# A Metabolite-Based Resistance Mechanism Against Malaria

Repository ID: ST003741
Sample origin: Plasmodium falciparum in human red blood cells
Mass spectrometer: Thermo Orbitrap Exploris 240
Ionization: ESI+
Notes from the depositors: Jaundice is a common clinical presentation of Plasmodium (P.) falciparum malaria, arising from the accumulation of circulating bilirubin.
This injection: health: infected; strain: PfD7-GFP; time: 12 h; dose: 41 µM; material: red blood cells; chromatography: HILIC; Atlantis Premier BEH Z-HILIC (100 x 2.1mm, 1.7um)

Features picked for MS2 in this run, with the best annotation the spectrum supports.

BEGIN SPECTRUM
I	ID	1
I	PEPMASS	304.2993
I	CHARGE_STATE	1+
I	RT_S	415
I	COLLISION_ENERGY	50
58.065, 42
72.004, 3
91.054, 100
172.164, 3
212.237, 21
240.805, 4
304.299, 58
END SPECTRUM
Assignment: Composition C21H38N+; not identified further. Class: Benzene and substituted derivatives. Estimated probability 1.00.
Annotated peaks: 58.065 C3H8N+; 91.054 C7H7+; 212.237 C14H30N+ (C7H8 lost); 304.299 precursor

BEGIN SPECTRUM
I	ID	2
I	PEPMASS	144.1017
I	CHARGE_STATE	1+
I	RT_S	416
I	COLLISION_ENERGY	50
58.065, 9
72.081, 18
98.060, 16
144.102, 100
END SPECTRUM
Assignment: Composition C7H14NO2+; not identified further. Estimated probability 0.99.
Annotated peaks: 58.065 C3H8N+ (C4H6O2 lost); 72.081 C4H10N+ (C3H4O2 lost); 98.060 C5H8NO+ (C2H6O lost); 144.102 precursor

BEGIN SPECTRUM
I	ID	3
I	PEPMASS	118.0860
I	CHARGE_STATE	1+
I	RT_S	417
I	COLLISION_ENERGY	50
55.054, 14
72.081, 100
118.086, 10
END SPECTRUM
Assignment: Composition C5H12NO2+; not identified further. Class: Carboxylic acids and derivatives. Estimated probability 1.00.
Annotated peaks: 55.054 C4H7+ (CH5NO2 lost); 72.081 C4H10N+ (CH2O2 lost); 118.086 precursor

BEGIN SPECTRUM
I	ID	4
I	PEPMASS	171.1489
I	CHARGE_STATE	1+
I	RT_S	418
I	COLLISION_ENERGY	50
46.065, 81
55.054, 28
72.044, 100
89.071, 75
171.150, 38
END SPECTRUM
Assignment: [M+H]+ of C9H18N2O: 3-Cyclohexyl-1,1-dimethylurea, CN(C)C(=O)NC1CCCCC1. Class: Organic carbonic acids and derivatives. Estimated probability 0.92.
Structure candidates for C9H18N2O [M+H]+, most likely first: 3-Cyclohexyl-1,1-dimethylurea, CN(C)C(=O)NC1CCCCC1: 92%; not listed: 8%
Annotated peaks: 46.065 C2H8N+; 55.054 C4H7+; 72.044 C3H6NO+ (C6H13N lost); 89.071 C3H9N2O+ (C6H10 lost); 171.150 precursor

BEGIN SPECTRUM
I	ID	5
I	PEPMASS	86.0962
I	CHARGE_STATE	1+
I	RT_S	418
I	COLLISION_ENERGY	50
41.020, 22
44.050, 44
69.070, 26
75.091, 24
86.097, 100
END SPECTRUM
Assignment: Composition C5H12N+; not identified further. May be an in-source fragment. Estimated probability 1.00.
Annotated peaks: 44.050 C2H6N+ (C3H6 lost); 69.070 C5H9+ (NH3 lost); 86.097 precursor

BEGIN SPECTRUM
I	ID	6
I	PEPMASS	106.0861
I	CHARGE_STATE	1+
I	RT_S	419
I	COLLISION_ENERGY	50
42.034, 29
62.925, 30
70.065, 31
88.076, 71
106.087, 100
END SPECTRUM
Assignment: Ion C4H12NO2+, likely [M+H]+ of C4H11NO2; structure open. Estimated probability 0.95.
Structure candidates for C4H11NO2 [M+H]+, most likely first: Diethanolamine, OCCNCCO: 37%; 1-aminobutane-1,3-diol, CC(O)CC(N)O: 9%; 2-(methylamino)propane-1,1-diol, CNC(C)C(O)O: 4%; 1-(methylamino)propane-1,2-diol, CNC(O)C(C)O: 4%; not listed: 46%
Annotated peaks: 42.034 C2H4N+ (C2H8O2 lost); 70.065 C4H8N+ (2 H2O lost); 88.076 C4H10NO+ (H2O lost); 106.087 precursor

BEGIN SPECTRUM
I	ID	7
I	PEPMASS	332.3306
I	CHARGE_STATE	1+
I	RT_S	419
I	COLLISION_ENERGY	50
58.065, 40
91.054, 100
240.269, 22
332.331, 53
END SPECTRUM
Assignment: [M]+ of C23H42N: Benzyl-dimethyl-tetradecylammonium, CCCCCCCCCCCCCC[N+](C)(C)Cc1ccccc1, or an isomer much like it. Class: Benzene and substituted derivatives. Estimated probability 0.97.
Structure candidates for C23H42N [M]+, most likely first: Benzyl-dimethyl-tetradecylammonium, CCCCCCCCCCCCCC[N+](C)(C)Cc1ccccc1: 97%; not listed: 3%
Annotated peaks: 58.065 C3H8N+; 91.054 C7H7+; 240.269 C16H34N+ (C7H8 lost); 332.331 precursor

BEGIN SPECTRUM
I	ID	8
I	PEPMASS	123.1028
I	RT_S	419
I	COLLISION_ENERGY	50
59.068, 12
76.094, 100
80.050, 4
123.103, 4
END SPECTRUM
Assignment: Not annotated.
